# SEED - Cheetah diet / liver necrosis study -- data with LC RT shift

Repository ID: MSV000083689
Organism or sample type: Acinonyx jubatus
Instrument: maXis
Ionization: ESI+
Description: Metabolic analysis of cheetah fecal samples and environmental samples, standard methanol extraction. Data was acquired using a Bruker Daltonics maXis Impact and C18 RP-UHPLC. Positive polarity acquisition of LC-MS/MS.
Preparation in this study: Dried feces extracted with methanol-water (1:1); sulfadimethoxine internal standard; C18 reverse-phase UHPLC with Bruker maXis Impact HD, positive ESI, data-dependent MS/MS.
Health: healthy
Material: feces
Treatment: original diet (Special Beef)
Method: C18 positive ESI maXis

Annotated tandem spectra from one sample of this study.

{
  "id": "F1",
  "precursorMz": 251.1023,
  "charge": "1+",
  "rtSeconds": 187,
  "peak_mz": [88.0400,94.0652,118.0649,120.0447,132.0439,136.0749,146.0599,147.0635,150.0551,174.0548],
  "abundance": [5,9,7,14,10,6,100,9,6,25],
  "ion": ["C3H6NO2+","C6H8N+","","C7H6NO+","C8H6NO+","C8H10NO+","C9H8NO+","","C8H8NO2+","C10H8NO2+ loss of C2H7NO2"]
}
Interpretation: C12H14N2O4, [M+H]+: CC(=O)NC(CC(=O)c1ccccc1N)C(=O)O or an isomer (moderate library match).

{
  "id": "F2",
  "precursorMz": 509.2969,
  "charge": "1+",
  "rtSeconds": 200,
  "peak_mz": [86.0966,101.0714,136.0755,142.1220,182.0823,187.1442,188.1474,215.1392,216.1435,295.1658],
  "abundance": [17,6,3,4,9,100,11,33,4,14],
  "ion": ["C5H12N+","C4H9N2O+","","C8H16NO+","C9H12NO3+","C9H19N2O2+","","C10H19N2O3+","","C15H23N2O4+"]
}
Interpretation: Likely formula C25H40N4O7 ([M+H]+, ion C25H41N4O7+). (p = 0.99).
Ranked candidates for C25H40N4O7 [M+H]+: CCC(C)C(NC(=O)C(N)C(C)O)C(=O)NC(CC(C)C)C(=O)NC(Cc1ccc(O)cc1)C(=O)O (in silico) (0.07) | CC(C)CC(NC(=O)C(CC(C)C)NC(=O)C(N)C(C)O)C(=O)NC(Cc1ccc(O)cc1)C(=O)O (in silico) (0.04) | something else (0.89)

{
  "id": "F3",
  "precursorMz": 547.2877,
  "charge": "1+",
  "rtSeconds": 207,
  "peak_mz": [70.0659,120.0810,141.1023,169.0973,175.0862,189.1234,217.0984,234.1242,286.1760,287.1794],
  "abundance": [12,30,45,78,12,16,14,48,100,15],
  "ion": ["C4H8N+","C8H10N+","C7H13N2O+","C8H13N2O2+","C10H11N2O+","C8H17N2O3+","","C12H16N3O2+","C13H24N3O4+",""]
}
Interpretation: Likely formula C26H38N6O7 ([M+H]+, ion C26H39N6O7+). (p = 0.99).
Ranked candidates for C26H38N6O7 [M+H]+: CC(NC(=O)C1CCCN1C(=O)C(Cc1ccccc1)NC(=O)C(N)CC(N)=O)C(=O)NC(C(=O)O)C(C)C (in silico) (0.23) | something else (0.77)

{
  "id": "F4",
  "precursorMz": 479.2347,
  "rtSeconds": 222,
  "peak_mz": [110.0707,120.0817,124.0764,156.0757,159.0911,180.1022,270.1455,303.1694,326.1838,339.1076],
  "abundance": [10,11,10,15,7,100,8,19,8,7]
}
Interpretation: Unknown.

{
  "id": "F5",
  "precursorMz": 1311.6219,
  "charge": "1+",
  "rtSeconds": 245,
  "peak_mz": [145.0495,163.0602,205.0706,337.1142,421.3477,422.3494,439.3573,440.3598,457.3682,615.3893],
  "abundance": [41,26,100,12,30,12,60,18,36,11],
  "ion": ["C6H9O4+","C6H11O5+","C8H13O6+","C13H21O10+","C30H45O+","","C30H47O2+","","C30H49O3+",""]
}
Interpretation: Composition C61H99O30+; not identified further. (p = 0.98)

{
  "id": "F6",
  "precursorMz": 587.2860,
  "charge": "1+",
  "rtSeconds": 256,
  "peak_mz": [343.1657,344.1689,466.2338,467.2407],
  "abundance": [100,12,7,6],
  "ion": ["C19H23N2O4+","","C26H32N3O5+",""]
}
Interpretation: Likely formula C33H38N4O6 ([M+H]+, ion C33H39N4O6+). (p = 0.98).
Ranked candidates for C33H38N4O6 [M+H]+: C=CC1=C(C)C(Cc2[nH]c(C=C3N=C(CC4NC(=O)C(C)=C4C=C)C(C)=C3CCC(=O)O)c(CCC(=O)O)c2C)NC1=O (in silico) (0.13) | something else (0.87)

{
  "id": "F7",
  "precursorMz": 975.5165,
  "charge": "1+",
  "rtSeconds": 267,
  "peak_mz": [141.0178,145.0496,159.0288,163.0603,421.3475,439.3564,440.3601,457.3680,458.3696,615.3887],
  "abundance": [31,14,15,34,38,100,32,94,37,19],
  "ion": ["C6H5O4+","C6H9O4+","C6H7O5+","C6H11O5+","C30H45O+","C30H47O2+","","C30H49O3+","","C36H55O8+"]
}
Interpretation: Likely formula C48H78O20 ([M+H]+, ion C48H79O20+). (p = 0.94)

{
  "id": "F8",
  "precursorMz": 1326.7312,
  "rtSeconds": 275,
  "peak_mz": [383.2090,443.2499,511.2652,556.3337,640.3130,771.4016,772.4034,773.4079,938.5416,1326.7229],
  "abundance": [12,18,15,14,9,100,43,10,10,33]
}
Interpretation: Unassigned.

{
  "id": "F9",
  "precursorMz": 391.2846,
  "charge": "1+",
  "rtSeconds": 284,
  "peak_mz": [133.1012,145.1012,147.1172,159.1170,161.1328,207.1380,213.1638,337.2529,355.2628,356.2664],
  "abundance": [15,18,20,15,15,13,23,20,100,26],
  "ion": ["C10H13+","C11H13+","C11H15+","C12H15+","C12H17+","C13H19O2+","C16H21+","C24H33O+ loss of 3 H2O","C24H35O2+ loss of 2 H2O",""]
}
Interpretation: Composition C24H39O4+; not identified further. (p = 1.00)

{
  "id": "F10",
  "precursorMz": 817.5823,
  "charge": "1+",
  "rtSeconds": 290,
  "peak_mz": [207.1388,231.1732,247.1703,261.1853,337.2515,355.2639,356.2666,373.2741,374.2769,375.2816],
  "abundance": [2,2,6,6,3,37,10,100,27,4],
  "ion": ["","","C16H23O2+","C17H25O2+","","C24H35O2+","","C24H37O3+","",""]
}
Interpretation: Composition C48H81O10+; not identified further. (p = 1.00).
Ranked candidates for C24H40O5 [2M+H]+: cholic acid, CC(CCC(=O)O)C1CCC2C3C(O)CC4CC(O)CCC4(C)C3CC(O)C12C (0.30) | 1,3,12-Trihydroxycholan-24-oic acid, CC(CCC(=O)O)C1CCC2C3CCC4CC(O)CC(O)C4(C)C3CC(O)C12C (0.04) | 3alpha,11beta,12beta-Trihydroxy-5beta-cholan-24-oic Acid, CC(CCC(=O)O)C1CCC2C3CCC4CC(O)CCC4(C)C3C(O)C(O)C12C (0.04) | 6a,12a-Dihydroxylithocholic acid, CC(CCC(=O)O)C1CCC2C3CC(O)C4CC(O)CCC4(C)C3CC(O)C12C (0.03) | 3a,4b,12a-Trihydroxy-5b-cholanoic acid, CC(CCC(=O)O)C1CCC2C3CCC4C(O)C(O)CCC4(C)C3CC(O)C12C (0.03) | something else (0.56)

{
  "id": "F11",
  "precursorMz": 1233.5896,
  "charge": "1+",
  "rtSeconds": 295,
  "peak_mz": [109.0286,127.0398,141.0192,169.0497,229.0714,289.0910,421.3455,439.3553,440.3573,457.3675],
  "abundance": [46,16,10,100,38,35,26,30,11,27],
  "ion": ["C6H5O2+","C6H7O3+","C6H5O4+","C8H9O4+","C10H13O6+","","","","","C30H49O3+"]
}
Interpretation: Composition C59H93O27+; not identified further. (p = 0.97)

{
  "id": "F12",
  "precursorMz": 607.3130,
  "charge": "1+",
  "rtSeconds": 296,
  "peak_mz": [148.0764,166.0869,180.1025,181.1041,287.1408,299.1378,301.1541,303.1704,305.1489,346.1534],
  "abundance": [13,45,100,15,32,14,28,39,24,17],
  "ion": ["C9H10NO+","C9H12NO2+","C10H14NO2+","","","","C17H21N2O3+","C17H23N2O3+","C16H21N2O4+","C18H22N2O5+•"]
}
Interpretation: Likely formula C33H42N4O7 ([M+H]+, ion C33H43N4O7+). (p = 0.93)

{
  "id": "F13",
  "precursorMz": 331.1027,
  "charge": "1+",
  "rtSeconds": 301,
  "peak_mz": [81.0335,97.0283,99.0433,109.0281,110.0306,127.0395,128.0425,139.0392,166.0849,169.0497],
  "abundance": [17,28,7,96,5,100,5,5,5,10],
  "ion": ["C5H5O+","C5H5O2+","C5H7O2+","C6H5O2+","","C6H7O3+","","C7H7O3+","","C8H9O4+"]
}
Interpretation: Composition C14H19O9+; not identified further. (p = 1.00).
Ranked candidates for C14H20O10 [M+H-H2O]+: CC(=O)OCC1OC(O)C(OC(C)=O)C(OC(C)=O)C1OC(C)=O (0.18) | something else (0.82)

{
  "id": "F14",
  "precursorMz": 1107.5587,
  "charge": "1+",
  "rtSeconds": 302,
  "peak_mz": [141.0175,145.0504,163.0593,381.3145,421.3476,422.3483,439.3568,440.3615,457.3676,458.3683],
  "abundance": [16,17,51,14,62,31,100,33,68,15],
  "ion": ["C6H5O4+","C6H9O4+","C6H11O5+","C27H41O+","C30H45O+","","C30H47O2+","","C30H49O3+",""]
}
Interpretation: [M+H]+ of C53H86O24; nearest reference CC1(C)CC2C3=CCC4C5(C)CCC(OC6OC(C(=O)O)C(O)C(O)C6OC6OC(CO)C(O)C(O)C6O)C(C)(CO)C5CCC4(C)C3(C)CCC2(C)C(OC2OCC(O)C(OC3OC(CO)C(O)C(O)C3O)C2O)C1O, or a close isomer.

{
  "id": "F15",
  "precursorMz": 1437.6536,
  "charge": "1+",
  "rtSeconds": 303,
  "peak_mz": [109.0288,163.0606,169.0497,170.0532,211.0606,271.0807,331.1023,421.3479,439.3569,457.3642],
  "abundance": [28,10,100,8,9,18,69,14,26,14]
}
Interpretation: Formula C67H104O33, ion [M+H]+. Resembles soyasaponin Ab (O1C(OC2CCC3(C)C(CCC4(C)C3CC=C3C5CC(C)(C)C(O)C(OC6OCC(O)C(OC7OC(COC(C)=O)C(OC(C)=O)C(OC(C)=O)C7OC(C)=O)C6O)C5(C)CCC34C)C2(C)CO)C(OC2OC(CO)C(O)C(O)C2OC2OC(CO)C(O)C(O)C2O)C(O)C(O)C1C(=O)O) but not peak for peak; possibly an isomer.

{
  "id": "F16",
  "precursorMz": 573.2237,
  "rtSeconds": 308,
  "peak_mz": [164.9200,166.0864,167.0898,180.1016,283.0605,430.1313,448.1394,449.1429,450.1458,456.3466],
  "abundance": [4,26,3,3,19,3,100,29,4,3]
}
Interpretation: Not annotated.

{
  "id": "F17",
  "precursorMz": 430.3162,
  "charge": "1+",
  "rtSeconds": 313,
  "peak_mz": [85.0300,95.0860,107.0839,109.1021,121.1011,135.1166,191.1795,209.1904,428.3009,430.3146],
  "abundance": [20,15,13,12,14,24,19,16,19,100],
  "ion": ["","C7H11+","","C8H13+","C9H13+","C10H15+","C14H23+","C14H25O+","","precursor"]
}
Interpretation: Composition C23H44NO6+; not identified further. (p = 0.95)

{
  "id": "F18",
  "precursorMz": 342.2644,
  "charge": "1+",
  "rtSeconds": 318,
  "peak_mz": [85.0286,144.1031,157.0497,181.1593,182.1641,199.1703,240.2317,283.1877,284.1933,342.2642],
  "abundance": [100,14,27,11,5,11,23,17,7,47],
  "ion": ["C4H5O2+","","C7H9O4+","C12H21O+","","C12H23O2+","C15H30NO+","","","precursor"]
}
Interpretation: Composition C19H36NO4+; not identified further. Class: Fatty Acyls. (p = 1.00)

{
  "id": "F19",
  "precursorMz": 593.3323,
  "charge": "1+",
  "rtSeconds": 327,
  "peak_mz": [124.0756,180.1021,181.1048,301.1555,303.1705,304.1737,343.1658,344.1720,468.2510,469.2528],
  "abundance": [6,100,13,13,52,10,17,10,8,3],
  "ion": ["C7H10NO+","C10H14NO2+","","C17H21N2O3+","C17H23N2O3+","","C19H23N2O4+","","",""]
}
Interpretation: Likely formula C33H44N4O6 ([M+H]+, ion C33H45N4O6+). (p = 0.99).
Ranked candidates for C33H44N4O6 [M+H]+: Urobilinogen, CCC1=C(C)C(Cc2[nH]c(Cc3[nH]c(CC4NC(=O)C(C)=C4CC)c(C)c3CCC(=O)O)c(CCC(=O)O)c2C)NC1=O (0.47) | CCC1=C(C)C(Cc2[nH]c(Cc3[nH]c(CC4NC(=O)C(CC)=C4C)c(C)c3CCC(=O)O)c(CCC(=O)O)c2C)NC1=O (0.14) | something else (0.39)

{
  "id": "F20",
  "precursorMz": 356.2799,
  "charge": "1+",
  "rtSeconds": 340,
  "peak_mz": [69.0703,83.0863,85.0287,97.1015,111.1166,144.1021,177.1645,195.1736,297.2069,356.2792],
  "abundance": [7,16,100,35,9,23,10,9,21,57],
  "ion": ["C5H9+","C6H11+","C4H5O2+","C7H13+","C8H15+","C7H14NO2+","C13H21+","C13H23O+","C17H29O4+ loss of C3H9N","precursor"]
}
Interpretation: Level 3: CAR 13:1 | C20H37NO4 | [M+H]+. The chain is known only by its carbons and double bonds.

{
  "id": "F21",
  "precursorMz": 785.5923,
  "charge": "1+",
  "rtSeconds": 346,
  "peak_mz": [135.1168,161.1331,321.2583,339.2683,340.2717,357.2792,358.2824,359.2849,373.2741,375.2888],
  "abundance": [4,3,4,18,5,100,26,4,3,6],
  "ion": ["","","C24H33+","C24H35O+","","C24H37O2+","","","","C24H39O3+"]
}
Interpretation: Composition C48H81O8+; not identified further. Class: Steroids and steroid derivatives. (p = 1.00).
Ranked candidates for C24H40O4 [2M+H]+: Deoxycholic acid, CC(CCC(=O)O)C1CCC2C3CCC4CC(O)CCC4(C)C3CC(O)C12C (0.30) | ChenoDeoxyCholic acid, CC(CCC(=O)O)C1CCC2C3C(O)CC4CC(O)CCC4(C)C3CCC12C (0.13) | Hyodeoxycholic acid, CC(CCC(=O)O)C1CCC2C3CC(O)C4CC(O)CCC4(C)C3CCC12C (0.05) | CC(CCC(=O)O)C1CCC2C3CCC4CC(O)CCC4(C)C3C(O)CC12C (0.04) | 1beta,3alpha-Dihydroxy-5beta-cholan-24-oic Acid, CC(CCC(=O)O)C1CCC2C3CCC4CC(O)CC(O)C4(C)C3CCC12C (0.03) | something else (0.45)

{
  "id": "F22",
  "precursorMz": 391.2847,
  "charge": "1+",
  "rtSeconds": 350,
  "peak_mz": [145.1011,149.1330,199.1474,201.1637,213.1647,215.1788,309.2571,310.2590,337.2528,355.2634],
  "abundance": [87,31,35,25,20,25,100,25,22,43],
  "ion": ["C11H13+","C11H17+","C15H19+","C15H21+","C16H21+","C16H23+","C23H33+ loss of CH6O4","","C24H33O+ loss of 3 H2O","C24H35O2+ loss of 2 H2O"]
}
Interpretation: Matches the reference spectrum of 12-Ketolithocholic acid. Formula C24H38O4, ion [M+H]+, structure C12CCC3CC(O)CCC3(C)C1CC(=O)C1(C)C(C(C)CCC(=O)O)CCC21.

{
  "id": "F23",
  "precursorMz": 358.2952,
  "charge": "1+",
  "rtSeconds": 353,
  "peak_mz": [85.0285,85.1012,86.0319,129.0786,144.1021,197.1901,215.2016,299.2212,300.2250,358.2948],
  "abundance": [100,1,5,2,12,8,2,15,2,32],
  "ion": ["C4H5O2+","","","","C7H14NO2+","C13H25O+","","C17H31O4+ loss of C3H9N","","precursor"]
}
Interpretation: Fragments are those of a acylcarnitine. Mass fits CAR 13:0, C20H39NO4, as [M+H]+. Branching and the place of the chain on the backbone are not determined.

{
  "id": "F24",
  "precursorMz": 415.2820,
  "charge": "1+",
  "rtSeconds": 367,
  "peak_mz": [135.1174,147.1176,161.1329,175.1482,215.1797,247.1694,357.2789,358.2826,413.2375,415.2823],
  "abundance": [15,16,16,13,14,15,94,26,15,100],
  "ion": ["C10H15+","C11H15+","C12H17+","C13H19+","C16H23+","C16H23O2+","C24H37O2+ loss of H3NaO2","","","precursor"]
}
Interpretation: Composition C24H40NaO4+; not identified further. May be an in-source fragment. (p = 1.00)

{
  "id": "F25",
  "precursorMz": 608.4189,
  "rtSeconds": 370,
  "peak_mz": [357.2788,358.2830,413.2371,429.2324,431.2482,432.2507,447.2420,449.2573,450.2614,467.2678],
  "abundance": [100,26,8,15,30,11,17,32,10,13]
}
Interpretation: Unknown.

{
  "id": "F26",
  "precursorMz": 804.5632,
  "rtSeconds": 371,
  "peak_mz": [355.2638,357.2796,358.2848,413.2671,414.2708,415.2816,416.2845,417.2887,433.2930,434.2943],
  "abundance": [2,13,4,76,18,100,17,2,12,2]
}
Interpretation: Not annotated.

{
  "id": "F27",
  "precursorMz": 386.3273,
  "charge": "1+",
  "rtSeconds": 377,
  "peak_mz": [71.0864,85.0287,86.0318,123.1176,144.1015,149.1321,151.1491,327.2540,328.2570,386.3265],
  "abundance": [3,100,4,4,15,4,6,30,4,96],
  "ion": ["","C4H5O2+","","C9H15+","C7H14NO2+","","C11H19+","C19H35O4+ loss of C3H9N","","precursor"]
}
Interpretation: Fragments are those of a acylcarnitine. Mass fits CAR 15:0, C22H43NO4, as [M+H]+. The spectrum gives chain length, not branching or attachment site.

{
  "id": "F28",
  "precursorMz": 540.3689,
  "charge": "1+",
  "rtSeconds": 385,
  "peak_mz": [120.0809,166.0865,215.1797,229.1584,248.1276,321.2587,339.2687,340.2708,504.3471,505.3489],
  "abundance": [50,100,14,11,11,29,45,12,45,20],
  "ion": ["C8H10N+","C9H12NO2+","C16H23+","C16H21O+","C14H18NO3+","C24H33+","C24H35O+","","C33H46NO3+ loss of 2 H2O",""]
}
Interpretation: Level 2: Phe-DCA | C33H49NO5 | [M+H]+ | CC(CCC(=O)NC(Cc1ccccc1)C(=O)O)C1CCC2C3CCC4CC(O)CCC4(C)C3CC(O)C12C The isomer Phenylalanine conjugated chenodeoxycholic acid (CC(CCC(=O)NC(Cc1ccccc1)C(=O)O)C1CCC2C3C(O)CC4CC(O)CCC4(C)C3CCC12C) fits about as well.

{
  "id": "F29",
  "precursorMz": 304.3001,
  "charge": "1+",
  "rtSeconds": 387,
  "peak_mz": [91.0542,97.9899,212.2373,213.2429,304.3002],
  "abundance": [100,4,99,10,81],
  "ion": ["C7H7+","","C14H30N+ loss of C7H8","","precursor"]
}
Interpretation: Benzododecinium, CCCCCCCCCCCC[N+](C)(C)Cc1ccccc1 or a close isomer (C21H38N, [M]+). (p = 0.96).
Ranked candidates for C21H38N [M]+: Benzododecinium, CCCCCCCCCCCC[N+](C)(C)Cc1ccccc1 (0.96) | something else (0.04)

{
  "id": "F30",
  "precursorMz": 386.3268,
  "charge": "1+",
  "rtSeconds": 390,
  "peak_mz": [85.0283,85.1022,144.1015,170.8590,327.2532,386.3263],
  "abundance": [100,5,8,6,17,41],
  "ion": ["C4H5O2+","C6H13+","C7H14NO2+","","C19H35O4+ loss of C3H9N","precursor"]
}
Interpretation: Lipid: CAR 15:0 (C22H43NO4, [M+H]+).
